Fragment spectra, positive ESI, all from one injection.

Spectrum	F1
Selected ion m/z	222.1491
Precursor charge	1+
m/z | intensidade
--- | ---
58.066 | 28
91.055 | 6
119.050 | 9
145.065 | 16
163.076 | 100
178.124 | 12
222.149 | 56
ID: Composition C13H20NO2+; not identified further. Estimated probability 1.00. tR 9.8 min.
Peak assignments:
58.066 C3H8N+
119.050 C8H7O+
145.065 C10H9O+ (loss of C3H11NO)
163.076 C10H11O2+ (loss of C3H9N)
178.124 C11H16NO+ (loss of C2H4O)
222.149 C13H20NO2+ precursor

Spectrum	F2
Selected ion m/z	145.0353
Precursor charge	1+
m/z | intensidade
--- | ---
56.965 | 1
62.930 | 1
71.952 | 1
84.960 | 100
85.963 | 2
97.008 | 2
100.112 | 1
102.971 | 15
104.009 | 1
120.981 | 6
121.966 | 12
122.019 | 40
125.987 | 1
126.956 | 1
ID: No confident match or formula. tR 9.7 min.

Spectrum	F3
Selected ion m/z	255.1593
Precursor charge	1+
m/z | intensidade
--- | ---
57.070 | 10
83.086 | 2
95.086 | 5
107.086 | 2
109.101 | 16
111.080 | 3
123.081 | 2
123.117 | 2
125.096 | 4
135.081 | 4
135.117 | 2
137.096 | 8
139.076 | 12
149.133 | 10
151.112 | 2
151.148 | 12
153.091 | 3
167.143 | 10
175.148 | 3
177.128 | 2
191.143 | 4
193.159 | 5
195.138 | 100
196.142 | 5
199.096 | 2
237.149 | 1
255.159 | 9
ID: Composition C14H23O4+; not identified further. Estimated probability 0.99. tR 10.3 min.
Peak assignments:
57.070 C4H9+
95.086 C7H11+
109.101 C8H13+
125.096 C8H13O+
137.096 C9H13O+
139.076 C8H11O2+
149.133 C11H17+
151.148 C11H19+
167.143 C11H19O+ (loss of C3H4O3)
191.143 C13H19O+ (loss of CH2O2 + H2O)
193.159 C13H21O+ (loss of CH2O3)
195.138 C12H19O2+ (loss of C2H4O2)
255.159 C14H23O4+ precursor

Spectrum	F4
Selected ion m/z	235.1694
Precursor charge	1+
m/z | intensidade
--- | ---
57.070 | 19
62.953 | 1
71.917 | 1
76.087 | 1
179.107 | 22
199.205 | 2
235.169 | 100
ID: Ion C15H23O2+, likely [M+H]+ of C15H22O2; structure open. Estimated probability 0.95. tR 10.5 min.
Chance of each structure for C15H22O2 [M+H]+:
3,5-Ditert-butyl-4-hydroxybenzaldehyde, CC(C)(C)c1cc(C=O)cc(C(C)(C)C)c1O, p=47%
3,5-Di-tert-butylsalicylaldehyde, CC(C)(C)c1cc(C=O)c(O)c(C(C)(C)C)c1, p=9%
other, p=44%
Peak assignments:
57.070 C4H9+
179.107 C11H15O2+ (loss of C4H8)
235.169 C15H23O2+ precursor

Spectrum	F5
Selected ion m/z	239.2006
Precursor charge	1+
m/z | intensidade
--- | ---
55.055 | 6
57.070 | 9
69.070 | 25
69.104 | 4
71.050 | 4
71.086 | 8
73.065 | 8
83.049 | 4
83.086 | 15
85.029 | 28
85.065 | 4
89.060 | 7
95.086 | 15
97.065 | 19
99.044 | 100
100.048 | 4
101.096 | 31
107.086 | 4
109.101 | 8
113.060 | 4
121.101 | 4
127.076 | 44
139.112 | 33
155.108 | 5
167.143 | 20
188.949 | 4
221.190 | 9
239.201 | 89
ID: Composition C15H27O2+; not identified further. Estimated probability 1.00. tR 10.6 min.
Peak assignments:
55.055 C4H7+
57.070 C4H9+
69.070 C5H9+
71.050 C4H7O+
71.086 C5H11+
73.065 C4H9O+
83.049 C5H7O+
83.086 C6H11+
85.029 C4H5O2+
85.065 C5H9O+
95.086 C7H11+
97.065 C6H9O+
99.044 C5H7O2+
101.096 C6H13O+
107.086 C8H11+
109.101 C8H13+
113.060 C6H9O2+
121.101 C9H13+
127.076 C7H11O2+
139.112 C9H15O+
155.108 C9H15O2+ (loss of C6H12)
167.143 C11H19O+ (loss of C4H8O)
221.190 C15H25O+ (loss of H2O)
239.201 C15H27O2+ precursor

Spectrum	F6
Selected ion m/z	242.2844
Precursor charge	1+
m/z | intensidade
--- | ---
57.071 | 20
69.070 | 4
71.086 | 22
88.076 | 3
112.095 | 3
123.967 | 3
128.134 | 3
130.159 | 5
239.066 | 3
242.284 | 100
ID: Composition C16H36N+; not identified further. Likely class: Organonitrogen compounds. Estimated probability 1.00. tR 10.3 min.
Peak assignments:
57.071 C4H9+
69.070 C5H9+
71.086 C5H11+
130.159 C8H20N+
242.284 C16H36N+ precursor

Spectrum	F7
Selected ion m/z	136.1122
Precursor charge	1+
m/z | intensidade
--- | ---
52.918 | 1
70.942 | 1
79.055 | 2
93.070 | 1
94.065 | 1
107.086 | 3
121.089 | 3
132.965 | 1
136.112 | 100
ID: Composition C9H14N+; not identified further. Estimated probability 0.99. tR 10.7 min.
Peak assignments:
79.055 C6H7+ (loss of C3H7N)
93.070 C7H9+ (loss of C2H5N)
94.065 C6H8N+ (loss of C3H6)
107.086 C8H11+ (loss of CH3N)
121.089 C8H11N+•
136.112 C9H14N+ precursor

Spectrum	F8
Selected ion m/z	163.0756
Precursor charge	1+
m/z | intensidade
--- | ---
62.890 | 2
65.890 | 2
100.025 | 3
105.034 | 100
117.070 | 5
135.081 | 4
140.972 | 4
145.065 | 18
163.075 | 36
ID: Composition C10H11O2+; not identified further. Estimated probability 1.00. tR 10.3 min.
Peak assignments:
105.034 C7H5O+ (loss of C3H6O)
117.070 C9H9+ (loss of CH2O2)
145.065 C10H9O+ (loss of H2O)
163.075 C10H11O2+ precursor

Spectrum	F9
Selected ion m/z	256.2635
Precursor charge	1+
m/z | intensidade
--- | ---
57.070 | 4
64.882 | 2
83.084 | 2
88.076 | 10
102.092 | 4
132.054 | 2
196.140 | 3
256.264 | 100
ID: Ion C16H34NO+, likely [M+H]+ of C16H33NO; structure open. Estimated probability 0.94. tR 10.8 min.
Chance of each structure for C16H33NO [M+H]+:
Palmitamide, CCCCCCCCCCCCCCCC(N)=O, p=32%
4-Dodecylmorpholine, CCCCCCCCCCCCN1CCOCC1, p=4%
other, p=64%
Peak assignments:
57.070 C4H9+
88.076 C4H10NO+
102.092 C5H12NO+
256.264 C16H34NO+ precursor

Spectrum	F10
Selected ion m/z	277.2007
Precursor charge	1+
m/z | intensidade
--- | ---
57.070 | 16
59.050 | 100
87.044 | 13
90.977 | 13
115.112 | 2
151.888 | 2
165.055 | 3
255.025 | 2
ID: Ion C14H29O5+, likely [M+H]+ of C14H28O5; structure open. Estimated probability 0.98. tR 10.5 min.
Peak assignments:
57.070 C4H9+
59.050 C3H7O+
87.044 C4H7O2+

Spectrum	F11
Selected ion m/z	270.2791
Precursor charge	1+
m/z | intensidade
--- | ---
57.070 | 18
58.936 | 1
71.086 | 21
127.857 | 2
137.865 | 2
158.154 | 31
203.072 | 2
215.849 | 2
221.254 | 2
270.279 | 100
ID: Ion C17H36NO+, likely [M+H]+ of C17H35NO; structure open. Estimated probability 0.97. tR 10.8 min.
Chance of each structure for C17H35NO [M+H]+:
N,N-bis(2-ethylhexyl)formamide, CCCCC(CC)CN(C=O)CC(CC)CCCC, p=15%
N,N-dioctylformamide, CCCCCCCCN(C=O)CCCCCCCC, p=6%
N-octylnonanamide, CCCCCCCCNC(=O)CCCCCCCC, p=4%
other, p=75%
Peak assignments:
57.070 C4H9+
71.086 C5H11+
158.154 C9H20NO+
270.279 C17H36NO+ precursor

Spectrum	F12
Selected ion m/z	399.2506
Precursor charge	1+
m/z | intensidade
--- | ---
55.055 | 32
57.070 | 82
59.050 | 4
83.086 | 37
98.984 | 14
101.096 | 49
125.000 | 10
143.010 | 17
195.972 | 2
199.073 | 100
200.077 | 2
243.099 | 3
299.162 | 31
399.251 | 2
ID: [M+H]+ of C18H39O7P: Tri(butoxyethyl)phosphate, CCCCOCCOP(=O)(OCCOCCCC)OCCOCCCC, or an isomer much like it. Estimated probability 0.96. tR 10.6 min.
Chance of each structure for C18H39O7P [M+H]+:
Tri(butoxyethyl)phosphate, CCCCOCCOP(=O)(OCCOCCCC)OCCOCCCC, p=48%
other, p=52%
Peak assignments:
55.055 C4H7+
57.070 C4H9+
59.050 C3H7O+
83.086 C6H11+
98.984 H4O4P+
101.096 C6H13O+
125.000 C2H6O4P+
143.010 C2H8O5P+
199.073 C6H16O5P+
299.162 C12H28O6P+
399.251 C18H40O7P+ precursor

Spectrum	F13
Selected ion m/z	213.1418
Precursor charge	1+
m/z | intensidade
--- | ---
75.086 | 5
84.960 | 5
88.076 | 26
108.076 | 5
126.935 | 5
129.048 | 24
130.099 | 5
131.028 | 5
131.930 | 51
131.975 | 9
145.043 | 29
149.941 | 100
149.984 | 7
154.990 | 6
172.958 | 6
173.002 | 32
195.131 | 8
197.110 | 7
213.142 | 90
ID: No annotation. tR 10.0 min.

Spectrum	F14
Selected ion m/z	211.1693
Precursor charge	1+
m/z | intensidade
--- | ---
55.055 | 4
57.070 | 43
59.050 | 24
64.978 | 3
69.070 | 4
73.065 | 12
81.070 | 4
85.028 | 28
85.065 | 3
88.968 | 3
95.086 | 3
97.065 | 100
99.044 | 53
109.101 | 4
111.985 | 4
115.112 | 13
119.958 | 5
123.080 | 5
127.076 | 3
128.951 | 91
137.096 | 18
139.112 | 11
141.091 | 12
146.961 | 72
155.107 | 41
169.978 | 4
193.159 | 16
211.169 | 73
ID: Ion C13H23O2+, likely [M+H]+ of C13H22O2; structure open. Estimated probability 0.96. tR 10.5 min.
Peak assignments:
57.070 C4H9+
59.050 C3H7O+
73.065 C4H9O+
85.028 C4H5O2+
97.065 C6H9O+
99.044 C5H7O2+
115.112 C7H15O+ (loss of C6H8O)
123.080 C8H11O+ (loss of C5H12O)
137.096 C9H13O+ (loss of C4H10O)
139.112 C9H15O+ (loss of C4H8O)
141.091 C8H13O2+ (loss of C5H10)
155.107 C9H15O2+ (loss of C4H8)
193.159 C13H21O+ (loss of H2O)
211.169 C13H23O2+ precursor

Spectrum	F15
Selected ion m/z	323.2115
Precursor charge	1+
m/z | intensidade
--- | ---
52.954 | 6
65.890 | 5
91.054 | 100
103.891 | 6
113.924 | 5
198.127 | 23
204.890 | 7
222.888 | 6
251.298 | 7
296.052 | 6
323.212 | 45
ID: Ion C21H27N2O+, likely [M+H]+ of C21H26N2O; structure open. Estimated probability 0.96. tR 10.5 min.
Chance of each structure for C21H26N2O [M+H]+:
CCC(=O)N(c1ccccc1)C1CCN(Cc2ccccc2)CC1, p=39%
other, p=61%
Peak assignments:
91.054 C7H7+
198.127 C14H16N+
323.212 C21H27N2O+ precursor

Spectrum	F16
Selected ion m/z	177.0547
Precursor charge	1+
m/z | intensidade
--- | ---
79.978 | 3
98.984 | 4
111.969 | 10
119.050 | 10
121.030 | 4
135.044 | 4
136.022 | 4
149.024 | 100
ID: [M+H-H2O]+ of C10H10O4: Monoethyl phthalate, CCOC(=O)c1ccccc1C(=O)O, or an isomer much like it. Estimated probability 0.91. tR 10.4 min.
Chance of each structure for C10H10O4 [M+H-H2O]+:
Monoethyl phthalate, CCOC(=O)c1ccccc1C(=O)O, p=44%
other, p=56%
Peak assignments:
119.050 C8H7O+ (loss of C2H2O2)
135.044 C8H7O2+ (loss of C2H2O)
149.024 C8H5O3+ (loss of C2H4)

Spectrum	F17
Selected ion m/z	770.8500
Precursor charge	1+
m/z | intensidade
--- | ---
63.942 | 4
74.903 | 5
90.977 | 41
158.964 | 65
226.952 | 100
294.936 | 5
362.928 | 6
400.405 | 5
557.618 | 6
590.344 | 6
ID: No annotation. tR 12.4 min.

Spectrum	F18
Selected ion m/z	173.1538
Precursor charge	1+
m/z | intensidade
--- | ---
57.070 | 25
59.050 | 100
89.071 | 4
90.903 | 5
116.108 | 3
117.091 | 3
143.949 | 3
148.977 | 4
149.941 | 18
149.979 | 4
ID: Ion C10H21O2+, likely [M+H]+ of C10H20O2; structure open. Estimated probability 0.97. tR 10.3 min.
Chance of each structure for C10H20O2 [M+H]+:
Heptanal propyleneglycol acetal, CCCCCCC1OCC(C)O1, p=26%
other, p=74%
Peak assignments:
57.070 C4H9+
59.050 C3H7O+

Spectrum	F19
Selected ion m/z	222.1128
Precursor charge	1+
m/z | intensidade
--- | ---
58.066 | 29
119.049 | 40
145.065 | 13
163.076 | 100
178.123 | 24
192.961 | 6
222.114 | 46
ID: Composition C12H16NO3+; not identified further. Estimated probability 1.00. tR 9.8 min.
Chance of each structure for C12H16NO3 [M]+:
C[N+](C)(C)CC(=O)c1ccc(C(=O)O)cc1 (in silico), p=14%
other, p=86%
Peak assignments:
58.066 C3H8N+
119.049 C8H7O+
145.065 C10H9O+ (loss of C2H7NO2)
163.076 C10H11O2+ (loss of C2H5NO)
178.123 C11H16NO+ (loss of CO2)
222.114 C12H16NO3+ precursor

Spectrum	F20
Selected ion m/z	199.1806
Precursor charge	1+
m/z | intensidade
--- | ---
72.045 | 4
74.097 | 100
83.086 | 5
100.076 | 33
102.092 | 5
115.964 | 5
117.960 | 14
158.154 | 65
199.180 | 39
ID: Composition C11H23N2O+; not identified further. Estimated probability 0.99. tR 10.9 min.
Peak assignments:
74.097 C4H12N+
83.086 C6H11+
100.076 C5H10NO+ (loss of C6H13N)
102.092 C5H12NO+ (loss of C6H11N)
158.154 C9H20NO+ (loss of C2H3N)
199.180 C11H23N2O+ precursor

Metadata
MS platform: Q Exactive
Run type: blank
Project: ONR Primary - Rat - fecal
Repository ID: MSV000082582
